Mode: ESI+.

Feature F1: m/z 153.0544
HIGH (> 50 %)	153.055 [C8H9O3+ (precursor)]
MID (10–50 %)	111.043 [C6H7O2+ loss of C2H2O] / 125.059 [C7H9O2+ loss of CO]
LOW (≤ 10 %)	54.966 / 81.069 [C6H9+ loss of C2O3] / 83.049 [C5H7O+ loss of C3H2O2] / 93.069 / 97.028 [C5H5O2+ loss of C3H4O] / 97.064 [C6H9O+ loss of C2O2] / 98.029 / 107.049 [C7H7O+ loss of CH2O2] / 107.085 / 109.064 [C7H9O+ loss of CO2] / 109.101 / 111.080 / 121.028 [C7H5O2+ loss of CH4O] / 125.022 [C6H5O3+ loss of C2H4] / 125.095 / 134.841 / 135.043 [C8H7O2+ loss of H2O] / 135.080 / 135.116
Call: Composition C8H9O3+; not identified further. Elutes at 5 s.

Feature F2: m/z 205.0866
HIGH (> 50 %)	205.084 [C12H13O3+ (precursor)]
MID (10–50 %)	159.079 [C11H11O+ loss of CH2O2] / 159.116 / 163.075 [C10H11O2+ loss of C2H2O] / 177.054 [C10H9O3+ loss of C2H4] / 177.090 [C11H13O2+ loss of CO] / 187.038 / 187.075 [C12H11O2+ loss of H2O]
LOW (≤ 10 %)	105.069 [C8H9+] / 121.065 [C8H9O+ loss of C4H4O2] / 131.085 [C10H11+ loss of C2H2O3] / 135.080 [C9H11O+ loss of C3H2O2] / 145.064 [C10H9O+ loss of C2H4O2] / 145.101 / 149.060 [C9H9O2+ loss of C3H4O] / 149.096 [C10H13O+ loss of C2O2] / 161.059 [C10H9O2+ loss of C2H4O] / 161.095 [C11H13O+ loss of CO2] / 163.039 [C9H7O3+ loss of C3H6] / 163.111 / 177.127 / 187.111
Call: Composition C12H13O3+; not identified further. Elutes at 9 s.

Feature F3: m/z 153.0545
HIGH (> 50 %)	153.055 [C8H9O3+ (precursor)]
MID (10–50 %)	111.043 [C6H7O2+ loss of C2H2O] / 125.059 [C7H9O2+ loss of CO]
LOW (≤ 10 %)	70.058 / 79.054 [C6H7+ loss of C2H2O3] / 83.049 [C5H7O+ loss of C3H2O2] / 93.070 / 95.049 [C6H7O+ loss of C2H2O2] / 97.028 [C5H5O2+ loss of C3H4O] / 97.065 [C6H9O+ loss of C2O2] / 107.049 [C7H7O+ loss of CH2O2] / 107.086 / 109.065 [C7H9O+ loss of CO2] / 109.100 / 111.080 / 118.969 / 121.028 [C7H5O2+ loss of CH4O] / 125.023 [C6H5O3+ loss of C2H4] / 125.096 / 135.043 [C8H7O2+ loss of H2O] / 135.080 / 135.117
Call: Composition C8H9O3+; not identified further. Elutes at 12 s.

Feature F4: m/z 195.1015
HIGH (> 50 %)	195.101 [C11H15O3+ (precursor)]
MID (10–50 %)	135.080 [C9H11O+ loss of C2H4O2] / 149.059 [C9H9O2+ loss of C2H6O] / 149.095 [C10H13O+ loss of CH2O2] / 177.090 [C11H13O2+ loss of H2O]
LOW (≤ 10 %)	111.043 [C6H7O2+ loss of C5H8O] / 121.064 [C8H9O+ loss of C3H6O2] / 121.101 [C9H13+ loss of C2H2O3] / 125.059 [C7H9O2+ loss of C4H6O] / 135.044 [C8H7O2+ loss of C3H8O] / 137.059 [C8H9O2+ loss of C3H6O] / 139.039 [C7H7O3+ loss of C4H8] / 151.075 [C9H11O2+ loss of C2H4O] / 151.112 [C10H15O+ loss of CO2] / 153.054 [C8H9O3+ loss of C3H6] / 153.091 [C9H13O2+ loss of C2H2O] / 167.033 / 167.070 [C9H11O3+ loss of C2H4] / 167.085 / 167.106 [C10H15O2+ loss of CO] / 177.053 / 177.127
Call: Composition C11H15O3+; not identified further. Elutes at 13 s.

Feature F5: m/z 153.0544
HIGH (> 50 %)	153.055 [C8H9O3+ (precursor)]
MID (10–50 %)	111.043 [C6H7O2+ loss of C2H2O] / 125.059 [C7H9O2+ loss of CO]
LOW (≤ 10 %)	71.079 / 79.054 [C6H7+ loss of C2H2O3] / 93.070 / 95.049 [C6H7O+ loss of C2H2O2] / 95.085 / 97.028 [C5H5O2+ loss of C3H4O] / 97.064 [C6H9O+ loss of C2O2] / 107.038 / 107.049 [C7H7O+ loss of CH2O2] / 107.085 / 109.064 [C7H9O+ loss of CO2] / 109.101 / 111.080 / 121.028 [C7H5O2+ loss of CH4O] / 125.023 [C6H5O3+ loss of C2H4] / 125.096 / 135.043 [C8H7O2+ loss of H2O] / 135.080 / 135.116
Call: Composition C8H9O3+; not identified further. Elutes at 18 s.

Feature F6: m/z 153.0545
HIGH (> 50 %)	153.055 [C8H9O3+ (precursor)]
MID (10–50 %)	111.043 [C6H7O2+ loss of C2H2O] / 125.059 [C7H9O2+ loss of CO]
LOW (≤ 10 %)	69.033 [C4H5O+ loss of C4H4O2] / 79.054 [C6H7+ loss of C2H2O3] / 93.069 / 95.048 [C6H7O+ loss of C2H2O2] / 97.027 [C5H5O2+ loss of C3H4O] / 97.064 [C6H9O+ loss of C2O2] / 107.048 [C7H7O+ loss of CH2O2] / 107.085 / 109.064 [C7H9O+ loss of CO2] / 109.100 / 111.080 / 117.068 / 121.028 [C7H5O2+ loss of CH4O] / 125.023 [C6H5O3+ loss of C2H4] / 125.095 / 135.044 [C8H7O2+ loss of H2O] / 135.080 / 135.116 / 147.102
Call: Composition C8H9O3+; not identified further. Elutes at 33 s.

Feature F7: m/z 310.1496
HIGH (> 50 %)	158.081 [C7H12NO3+] / 218.102 [C9H16NO5+ loss of C3H8O3] / 310.148 [C12H24NO8+ (precursor)]
MID (10–50 %)	103.038 [C4H7O3+] / 130.086 [C6H12NO2+] / 144.065 [C6H10NO3+] / 148.096 [C6H14NO3+]
LOW (≤ 10 %)	74.060 [C3H8NO+] / 116.070 [C5H10NO2+] / 149.100 / 159.084 / 219.105 / 278.122 [C11H20NO7+ loss of CH4O] / 292.138 [C12H22NO7+ loss of H2O] / 293.162
Call: C12H24NO8+; most likely C12H23NO8 as [M+H]+. No structure assigned. Elutes at 39 s.
Ranked candidates for C12H23NO8 [M+H]+: COC1OC(CC2(CO)NCC(O)C2O)C(O)C(O)C1O, p=7% | COC1OC(CN2CC(O)C(O)C2CO)C(O)C(O)C1O, p=5% | not listed, p=88%

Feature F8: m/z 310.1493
HIGH (> 50 %)	148.096 [C6H14NO3+] / 158.081 [C7H12NO3+] / 218.101 [C9H16NO5+ loss of C3H8O3]
MID (10–50 %)	74.060 [C3H8NO+] / 103.038 [C4H7O3+] / 130.086 [C6H12NO2+] / 144.065 [C6H10NO3+] / 292.138 [C12H22NO7+ loss of H2O]
LOW (≤ 10 %)	116.070 [C5H10NO2+] / 124.075 / 274.126 / 278.121 [C11H20NO7+ loss of CH4O]
Call: Composition C12H24NO8+; not identified further. Elutes at 41 s.

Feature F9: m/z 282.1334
HIGH (> 50 %)	282.132 [C14H20NO5+ (precursor)]
MID (10–50 %)	236.127 [C13H18NO3+ loss of CH2O2]
LOW (≤ 10 %)	74.023 [C2H4NO2+] / 149.095 [C10H13O+] / 151.075 [C9H11O2+] / 160.075 / 176.106 / 178.086 [C10H12NO2+] / 191.106 [C12H15O2+ loss of C2H5NO3] / 194.117 [C11H16NO2+ loss of C3H4O3] / 206.080 / 218.081 / 218.117 / 222.112 [C12H16NO3+ loss of C2H4O2] / 224.091 [C11H14NO4+ loss of C3H6O] / 240.122 [C12H18NO4+ loss of C2H2O] / 264.087 / 264.120 / 264.160
Call: C14H20NO5+; most likely C14H19NO5 as [M+H]+. No structure assigned. Elutes at 45 s.
Ranked candidates for C14H19NO5 [M+H]+: CC(=O)C=CC=C(C)C1CNC(C(=O)O)C1CC(=O)O (in silico), p=22% | not listed, p=78%

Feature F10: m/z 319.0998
HIGH (> 50 %)	319.099 [C11H20NaO9+ (precursor)]
LOW (≤ 10 %)	187.057 [C6H12NaO5+] / 255.138 / 259.132 / 273.148 / 287.073 [C10H16NaO8+ loss of CH4O] / 287.125 / 301.082 / 301.114 / 301.144
Call: C11H20NaO9+; most likely C11H20O9 as [M+Na]+. No structure assigned. Elutes at 54 s.
Ranked candidates for C11H20O9 [M+Na]+: COC1OC(COC2OC(CO)C(O)C2O)C(O)C1O, p=16% | COC1OC(CO)C(OC2OC(CO)C(O)C2O)C1O, p=11% | COC1OCC(O)C(OC2OCC(O)C(O)C2O)C1O, p=10% | COC1OC(CO)C(O)C1OC1OC(CO)C(O)C1O, p=10% | not listed, p=53%

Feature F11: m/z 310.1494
HIGH (> 50 %)	148.096 [C6H14NO3+] / 158.081 [C7H12NO3+] / 218.102 [C9H16NO5+ loss of C3H8O3]
MID (10–50 %)	74.060 [C3H8NO+] / 103.038 [C4H7O3+] / 130.086 [C6H12NO2+] / 144.065 [C6H10NO3+] / 292.139 [C12H22NO7+ loss of H2O]
LOW (≤ 10 %)	116.070 [C5H10NO2+] / 242.102 / 260.112 [C11H18NO6+ loss of CH6O2] / 274.128 [C12H20NO6+ loss of 2 H2O] / 278.123 [C11H20NO7+ loss of CH4O]
Call: Composition C12H24NO8+; not identified further. Elutes at 55 s.

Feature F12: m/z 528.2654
HIGH (> 50 %)	192.122 [C8H18NO4+]
MID (10–50 %)	99.044 [C5H7O2+] / 159.065 [C7H11O4+] / 173.080 [C8H13O4+] / 174.112 [C8H16NO3+] / 338.180 [C14H28NO8+] / 528.272
LOW (≤ 10 %)	71.049 / 85.028 [C4H5O2+] / 98.060 [C5H8NO+] / 111.043 [C6H7O2+] / 113.060 [C6H9O2+] / 116.070 / 118.086 [C5H12NO2+] / 127.039 [C6H7O3+] / 127.075 / 141.054 [C7H9O3+] / 142.086 [C7H12NO2+] / 143.070 / 160.096 [C7H14NO3+] / 178.107 [C7H16NO4+] / 320.170
Call: C22H42NO13+; most likely C22H41NO13 as [M+H]+. No structure assigned. Elutes at 59 s.

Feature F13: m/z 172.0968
HIGH (> 50 %)	172.096 [C8H14NO3+ (precursor)]
MID (10–50 %)	83.049 [C5H7O+ loss of C3H7NO2] / 127.075 [C7H11O2+ loss of CH3NO]
LOW (≤ 10 %)	85.064 [C5H9O+ loss of C3H5NO2] / 96.044 [C5H6NO+ loss of C3H8O2] / 98.060 [C5H8NO+ loss of C3H6O2] / 100.075 [C5H10NO+ loss of C3H4O2] / 110.059 [C6H8NO+ loss of C2H6O2] / 112.039 [C5H6NO2+ loss of C3H8O] / 112.075 [C6H10NO+ loss of C2H4O2] / 113.059 [C6H9O2+ loss of C2H5NO] / 126.091 / 128.070 [C6H10NO2+ loss of C2H4O] / 140.069 [C7H10NO2+ loss of CH4O] / 144.080 / 144.101 [C7H14NO2+ loss of CO] / 148.976 / 154.086 [C8H12NO2+ loss of H2O] / 166.987
Call: C8H14NO3+; most likely C8H13NO3 as [M+H]+. No structure assigned. Elutes at 77 s.
Ranked candidates for C8H13NO3 [M+H]+: 1,4-dioxa-8-azaspiro[4.5]decane-8-carbaldehyde, O=CN1CCC2(CC1)OCCO2, p=34% | 1,4-dioxa-9-azaspiro[4.5]decane-9-carbaldehyde, O=CN1CCCC2(C1)OCCO2, p=7% | not listed, p=59%

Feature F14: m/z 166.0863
HIGH (> 50 %)	120.080 [C8H10N+ phenylalanine immonium]
MID (10–50 %)	166.085 [C9H12NO2+ (precursor)]
LOW (≤ 10 %)	131.049 [C9H7O+ loss of H2O + NH3] / 138.055 / 149.059
Call: Phenylalanine, NC(Cc1ccccc1)C(=O)O; C9H11NO2, [M+H]+. No standard was run. Elutes at 85 s.
Ranked candidates for C9H11NO2 [M+H]+: Phenylalanine, NC(Cc1ccccc1)C(=O)O, p=93% | not listed, p=7%

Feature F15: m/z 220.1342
HIGH (> 50 %)	220.132 [C13H18NO2+ (precursor)]
LOW (≤ 10 %)	132.101 [C6H14NO2+ loss of C7H4] / 136.061 / 192.064 / 192.100 [C11H14NO2+ loss of C2H4] / 202.085 / 202.122 [C13H16NO+ loss of H2O]
Call: Composition C13H18NO2+; not identified further. Elutes at 88 s.

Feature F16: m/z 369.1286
HIGH (> 50 %)	351.118 [C16H19N2O7+ loss of H2O] / 369.129 [C16H21N2O8+ (precursor)]
MID (10–50 %)	319.091 [C15H15N2O6+ loss of CH6O2]
LOW (≤ 10 %)	275.101 / 291.097 / 305.112 / 307.129 / 323.124 / 333.107 [C16H17N2O6+ loss of 2 H2O] / 337.103 [C15H17N2O7+ loss of CH4O] / 351.154
Call: C16H21N2O8+; most likely C16H20N2O8 as [M+H]+. No structure assigned. Elutes at 112 s.

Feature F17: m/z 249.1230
HIGH (> 50 %)	231.112 [C13H15N2O2+ loss of H2O] / 249.123 [C13H17N2O3+ (precursor)]
Call: Composition C13H17N2O3+; not identified further. Elutes at 149 s.

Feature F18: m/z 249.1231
HIGH (> 50 %)	231.112 [C13H15N2O2+ loss of H2O] / 249.123 [C13H17N2O3+ (precursor)]
Call: Composition C13H17N2O3+; not identified further. Elutes at 151 s.

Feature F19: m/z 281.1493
HIGH (> 50 %)	281.149 [C14H21N2O4+ (precursor)]
LOW (≤ 10 %)	147.091 [C9H11N2+] / 165.102 [C9H13N2O+] / 249.121 [C13H17N2O3+ loss of CH4O] / 263.101 / 263.138 [C14H19N2O3+ loss of H2O]
Call: Tentative composition C14H21N2O4+. Elutes at 151 s.

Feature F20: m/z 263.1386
HIGH (> 50 %)	263.138 [C14H19N2O3+ (precursor)]
MID (10–50 %)	245.127 [C14H17N2O2+ loss of H2O]
LOW (≤ 10 %)	144.081 / 158.096 [C11H12N+] / 185.107 [C12H13N2+ loss of C2H6O3] / 213.101 [C13H13N2O+ loss of CH6O2] / 216.101 [C13H14NO2+ loss of CH5NO] / 231.078 / 231.112 [C13H15N2O2+ loss of CH4O] / 245.055 / 245.094 / 246.111
Call: C14H19N2O3+; most likely C14H18N2O3 as [M+H]+. No structure assigned. Elutes at 159 s.

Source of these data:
Acquired on: LTQ Orbitrap Elite
Run details: run type: standard; method: positive mode DDA LC-MS/MS, LTQ Orbitrap Elite
Project: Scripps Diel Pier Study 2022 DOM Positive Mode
